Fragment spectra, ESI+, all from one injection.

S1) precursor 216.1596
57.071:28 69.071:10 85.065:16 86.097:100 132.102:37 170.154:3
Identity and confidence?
C11H22NO3+; most likely C11H21NO3 as [M+H]+. No structure assigned. Class: Carboxylic acids and derivatives. Confidence 0.96. tR 194 s.
Annotated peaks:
132.102 = C6H14NO2+ loss of C5H8O
86.097 = C5H12N+
85.065 = C5H9O+
69.071 = C5H9+
57.071 = C4H9+
Structure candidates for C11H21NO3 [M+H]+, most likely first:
4-methyl-2-(3-methylbutanoylamino)pentanoic acid, CC(C)CC(=O)NC(CC(C)C)C(=O)O (in silico), p=5%
4-methyl-2-(2-methylbutanoylamino)pentanoic acid, CCC(C)C(=O)NC(CC(C)C)C(=O)O, p=5%
other, p=90%

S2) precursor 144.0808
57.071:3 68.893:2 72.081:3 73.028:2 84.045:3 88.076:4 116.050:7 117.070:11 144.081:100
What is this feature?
Ion formula C10H10N+; adduct and structure open. Confidence 1.00. tR 152 s.
Annotated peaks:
144.081 = precursor
117.070 = C9H9+ loss of HCN
116.050 = C8H6N+ loss of C2H4

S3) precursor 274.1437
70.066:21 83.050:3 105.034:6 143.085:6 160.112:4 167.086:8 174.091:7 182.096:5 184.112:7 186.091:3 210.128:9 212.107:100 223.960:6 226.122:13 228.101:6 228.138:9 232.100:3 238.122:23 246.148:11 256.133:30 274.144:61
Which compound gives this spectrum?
Ion formula C16H20NO3+; adduct and structure open. Confidence 0.99. tR 196 s.
Annotated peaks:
274.144 = precursor
238.122 = C16H16NO+ loss of 2 H2O
212.107 = C14H14NO+ loss of C2H6O2
210.128 = C15H16N+ loss of CH2O2 + H2O
184.112 = C13H14N+ loss of C3H6O3
182.096 = C13H12N+ loss of C3H8O3
174.091 = C11H12NO+
167.086 = C13H11+
160.112 = C11H14N+
143.085 = C11H11+
105.034 = C7H5O+
70.066 = C4H8N+

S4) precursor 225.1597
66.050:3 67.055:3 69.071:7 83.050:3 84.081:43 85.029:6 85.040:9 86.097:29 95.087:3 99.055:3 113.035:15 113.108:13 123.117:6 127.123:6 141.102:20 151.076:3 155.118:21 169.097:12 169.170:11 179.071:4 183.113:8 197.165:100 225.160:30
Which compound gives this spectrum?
Ion formula C12H21N2O2+; adduct and structure open. Confidence 0.99. tR 119 s.
Annotated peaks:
225.160 = precursor
197.165 = C11H21N2O+ loss of CO
183.113 = C9H15N2O2+ loss of C3H6
169.170 = C10H21N2+ loss of C2O2
169.097 = C8H13N2O2+ loss of C4H8
155.118 = C8H15N2O+ loss of C4H6O
141.102 = C7H13N2O+ loss of C5H8O
127.123 = C7H15N2+ loss of C5H6O2
123.117 = C9H15+
113.108 = C6H13N2+
113.035 = C4H5N2O2+
86.097 = C5H12N+
85.040 = C3H5N2O+
85.029 = C4H5O2+
84.081 = C5H10N+
69.071 = C5H9+

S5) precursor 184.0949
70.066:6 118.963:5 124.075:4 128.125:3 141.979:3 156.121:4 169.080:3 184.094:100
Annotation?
Unknown. tR 99 s.

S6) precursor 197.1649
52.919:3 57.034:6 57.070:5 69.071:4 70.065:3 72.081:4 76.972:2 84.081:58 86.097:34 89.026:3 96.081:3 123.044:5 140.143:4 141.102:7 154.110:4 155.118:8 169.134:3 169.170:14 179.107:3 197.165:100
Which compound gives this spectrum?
Ion formula C11H21N2O+; adduct and structure open. Confidence 1.00. tR 162 s.
Annotated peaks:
197.165 = precursor
169.170 = C10H21N2+ loss of CO
169.134 = C9H17N2O+ loss of C2H4
155.118 = C8H15N2O+ loss of C3H6
141.102 = C7H13N2O+ loss of C4H8
140.143 = C9H18N+ loss of C2H3NO
96.081 = C6H10N+
86.097 = C5H12N+
84.081 = C5H10N+
72.081 = C4H10N+
70.065 = C4H8N+
69.071 = C5H9+
57.070 = C4H9+
57.034 = C3H5O+

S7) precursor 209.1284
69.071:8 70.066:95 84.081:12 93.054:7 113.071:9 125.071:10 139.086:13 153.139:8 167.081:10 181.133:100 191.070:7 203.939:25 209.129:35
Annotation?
Ion formula C11H17N2O2+; adduct and structure open. Class: Carboxylic acids and derivatives. Confidence 1.00. tR 85 s.
Annotated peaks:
209.129 = precursor
181.133 = C10H17N2O+ loss of CO
167.081 = C8H11N2O2+ loss of C3H6
153.139 = C9H17N2+ loss of C2O2
139.086 = C7H11N2O+ loss of C4H6O
125.071 = C6H9N2O+ loss of C5H8O
113.071 = C5H9N2O+ loss of C6H8O
84.081 = C5H10N+
70.066 = C4H8N+
69.071 = C5H9+
Structure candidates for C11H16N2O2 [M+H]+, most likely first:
CC(C)C=C1NC(=O)C2CCCN2C1=O, p=17%
other, p=83%

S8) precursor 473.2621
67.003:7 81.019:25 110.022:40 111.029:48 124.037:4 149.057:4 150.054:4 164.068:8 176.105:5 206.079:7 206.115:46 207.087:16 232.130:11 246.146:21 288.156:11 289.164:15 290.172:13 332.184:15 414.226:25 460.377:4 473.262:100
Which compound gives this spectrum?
Unknown. tR 178 s.

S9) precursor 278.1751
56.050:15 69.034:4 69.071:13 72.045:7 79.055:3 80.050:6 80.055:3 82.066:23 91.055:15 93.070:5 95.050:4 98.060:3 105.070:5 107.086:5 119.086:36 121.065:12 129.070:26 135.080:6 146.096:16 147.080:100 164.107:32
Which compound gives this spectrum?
Ion formula C16H24NO3+; adduct and structure open. Confidence 1.00. tR 193 s.
Annotated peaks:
164.107 = C10H14NO+
147.080 = C10H11O+
146.096 = C10H12N+
135.080 = C9H11O+
129.070 = C10H9+
121.065 = C8H9O+
119.086 = C9H11+
107.086 = C8H11+
105.070 = C8H9+
93.070 = C7H9+
91.055 = C7H7+
82.066 = C5H8N+
80.050 = C5H6N+
72.045 = C3H6NO+
69.071 = C5H9+
69.034 = C4H5O+
56.050 = C3H6N+

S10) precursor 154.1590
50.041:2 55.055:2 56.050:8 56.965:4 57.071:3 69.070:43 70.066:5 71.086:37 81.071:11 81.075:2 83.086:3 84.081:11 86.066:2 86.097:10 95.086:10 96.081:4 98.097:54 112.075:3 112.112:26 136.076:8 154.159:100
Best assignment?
Ion formula C10H20N+; adduct and structure open. Confidence 1.00. tR 177 s.
Annotated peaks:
154.159 = precursor
112.112 = C7H14N+ loss of C3H6
98.097 = C6H12N+ loss of C4H8
96.081 = C6H10N+ loss of C4H10
95.086 = C7H11+ loss of C3H9N
86.097 = C5H12N+ loss of C5H8
84.081 = C5H10N+ loss of C5H10
83.086 = C6H11+ loss of C4H9N
81.071 = C6H9+ loss of C4H11N
71.086 = C5H11+ loss of C5H9N
70.066 = C4H8N+ loss of C6H12
69.070 = C5H9+ loss of C5H11N
57.071 = C4H9+ loss of C6H11N
56.050 = C3H6N+ loss of C7H14

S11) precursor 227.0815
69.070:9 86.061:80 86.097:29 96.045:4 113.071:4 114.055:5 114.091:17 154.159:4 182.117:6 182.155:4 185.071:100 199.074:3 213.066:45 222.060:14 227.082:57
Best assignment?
C13H11N2O2+; most likely C13H10N2O2 as [M+H]+. No structure assigned. Confidence 1.00. tR 152 s.
Annotated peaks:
227.082 = precursor
213.066 = C12H9N2O2+ loss of CH2
185.071 = C11H9N2O+ loss of C2H2O
Structure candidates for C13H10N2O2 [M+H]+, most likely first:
methyl 9H-pyrido[3,4-b]indole-3-carboxylate, COC(=O)c1cc2c(cn1)[nH]c1ccccc12, p=49%
COC(=O)c1nccc2c1[nH]c1ccccc12, p=23%
other, p=28%

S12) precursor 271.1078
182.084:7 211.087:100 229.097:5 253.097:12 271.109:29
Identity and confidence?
C15H15N2O3+; most likely C15H14N2O3 as [M+H]+. No structure assigned. Confidence 0.96. tR 120 s.
Annotated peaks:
271.109 = precursor
253.097 = C15H13N2O2+ loss of H2O
229.097 = C13H13N2O2+ loss of C2H2O
211.087 = C13H11N2O+ loss of C2H4O2
Structure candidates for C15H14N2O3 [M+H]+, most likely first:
COc1ccc2c(c1)[nH]c1c(CCC(=O)O)nccc12, p=7%
2-(4-acetamidoanilino)benzoic acid, CC(=O)Nc1ccc(Nc2ccccc2C(=O)O)cc1, p=6%
CC(=O)OC(CO)c1nccc2c1[nH]c1ccccc12 (in silico), p=5%
other, p=82%

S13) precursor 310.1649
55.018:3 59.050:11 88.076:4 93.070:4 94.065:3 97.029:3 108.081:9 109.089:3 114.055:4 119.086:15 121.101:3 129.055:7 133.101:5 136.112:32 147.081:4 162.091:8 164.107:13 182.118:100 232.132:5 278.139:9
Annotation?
Ion formula C16H24NO5+; adduct and structure open. Confidence 0.96. tR 188 s.
Annotated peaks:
278.139 = C15H20NO4+ loss of CH4O
182.118 = C10H16NO2+
164.107 = C10H14NO+
162.091 = C10H12NO+
147.081 = C10H11O+
136.112 = C9H14N+
133.101 = C10H13+
129.055 = C6H9O3+
119.086 = C9H11+
114.055 = C5H8NO2+
108.081 = C7H10N+
59.050 = C3H7O+

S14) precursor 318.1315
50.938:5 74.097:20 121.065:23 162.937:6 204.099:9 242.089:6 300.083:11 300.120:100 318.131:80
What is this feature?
Ion formula C15H21NNaO5+; adduct and structure open. Another ion of the same compound would help confirm this. Confidence 0.97. tR 144 s.
Annotated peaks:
318.131 = precursor
300.120 = C15H19NNaO4+ loss of H2O
204.099 = C10H15NNaO2+
121.065 = C8H9O+
74.097 = C4H12N+

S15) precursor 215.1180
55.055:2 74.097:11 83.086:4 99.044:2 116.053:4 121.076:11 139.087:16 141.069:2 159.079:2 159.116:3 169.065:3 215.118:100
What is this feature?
C13H15N2O+; most likely C13H14N2O as [M+H]+. No structure assigned. Confidence 0.94. tR 163 s.
Annotated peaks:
215.118 = precursor
169.065 = C12H9O+ loss of CH6N2
159.116 = C12H15+ loss of CN2O
141.069 = C11H9+ loss of C2H6N2O
139.087 = C7H11N2O+ loss of C6H4
121.076 = C7H9N2+ loss of C6H6O
83.086 = C6H11+
55.055 = C4H7+
Structure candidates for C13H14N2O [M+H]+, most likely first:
4-[(5,6-dimethylpyrazin-2-yl)methyl]phenol, Cc1ncc(Cc2ccc(O)cc2)nc1C, p=11%
Cc1cnc(C)c(Cc2ccc(O)cc2)n1 (in silico), p=5%
other, p=84%

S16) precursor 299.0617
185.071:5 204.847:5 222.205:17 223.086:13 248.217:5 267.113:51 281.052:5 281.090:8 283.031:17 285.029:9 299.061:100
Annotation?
Not annotated. tR 144 s.

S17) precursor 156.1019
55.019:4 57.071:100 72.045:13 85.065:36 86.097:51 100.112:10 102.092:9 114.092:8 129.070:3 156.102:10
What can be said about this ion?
Ion formula C8H14NO2+; adduct and structure open. Possibly formed in the source. Confidence 1.00. tR 197 s.
Annotated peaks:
156.102 = precursor
114.092 = C6H12NO+ loss of C2H2O
102.092 = C5H12NO+ loss of C3H2O
100.112 = C6H14N+ loss of C2O2
86.097 = C5H12N+ loss of C3H2O2
85.065 = C5H9O+ loss of C3H5NO
72.045 = C3H6NO+ loss of C5H8O
57.071 = C4H9+ loss of C4H5NO2

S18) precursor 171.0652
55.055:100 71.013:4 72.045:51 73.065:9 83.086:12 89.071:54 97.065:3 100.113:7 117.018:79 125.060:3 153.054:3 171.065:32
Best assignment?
Ion formula C8H11O4+; adduct and structure open. Confidence 0.99. tR 49 s.
Annotated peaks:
171.065 = precursor
117.018 = C4H5O4+ loss of C4H6
83.086 = C6H11+ loss of C2O4
73.065 = C4H9O+ loss of C4H2O3
55.055 = C4H7+

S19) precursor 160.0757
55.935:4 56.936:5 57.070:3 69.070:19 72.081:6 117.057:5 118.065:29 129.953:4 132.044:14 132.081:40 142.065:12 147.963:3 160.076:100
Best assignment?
Ion formula C10H10NO+; adduct and structure open. Confidence 1.00. tR 105 s.
Annotated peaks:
160.076 = precursor
142.065 = C10H8N+ loss of H2O
132.081 = C9H10N+ loss of CO
132.044 = C8H6NO+ loss of C2H4
118.065 = C8H8N+ loss of C2H2O
117.057 = C8H7N+•

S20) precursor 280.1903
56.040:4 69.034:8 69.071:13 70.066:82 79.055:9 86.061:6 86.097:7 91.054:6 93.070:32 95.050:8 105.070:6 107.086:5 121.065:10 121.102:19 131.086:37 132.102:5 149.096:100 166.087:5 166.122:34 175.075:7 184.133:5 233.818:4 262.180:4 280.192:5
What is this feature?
C16H26NO3+; most likely C16H25NO3 as [M+H]+. No structure assigned. Confidence 0.74. tR 180 s.
Annotated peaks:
280.192 = precursor
184.133 = C10H18NO2+ loss of C6H8O
166.122 = C10H16NO+
166.087 = C9H12NO2+
149.096 = C10H13O+
132.102 = C6H14NO2+
131.086 = C10H11+
121.102 = C9H13+
121.065 = C8H9O+
107.086 = C8H11+
105.070 = C8H9+
95.050 = C6H7O+
93.070 = C7H9+
91.054 = C7H7+
86.097 = C5H12N+
86.061 = C4H8NO+
79.055 = C6H7+
70.066 = C4H8N+
69.071 = C5H9+
69.034 = C4H5O+

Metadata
Organisms in the study include: Botrytis cinerea, Bacillus subtilis
Instrument: Q Exactive HF
Study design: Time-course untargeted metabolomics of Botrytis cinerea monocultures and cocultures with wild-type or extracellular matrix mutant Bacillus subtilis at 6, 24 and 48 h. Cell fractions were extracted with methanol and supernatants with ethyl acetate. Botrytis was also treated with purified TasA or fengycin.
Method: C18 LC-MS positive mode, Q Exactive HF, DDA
Study: Botrytis-Bacillus - Interaction
MassIVE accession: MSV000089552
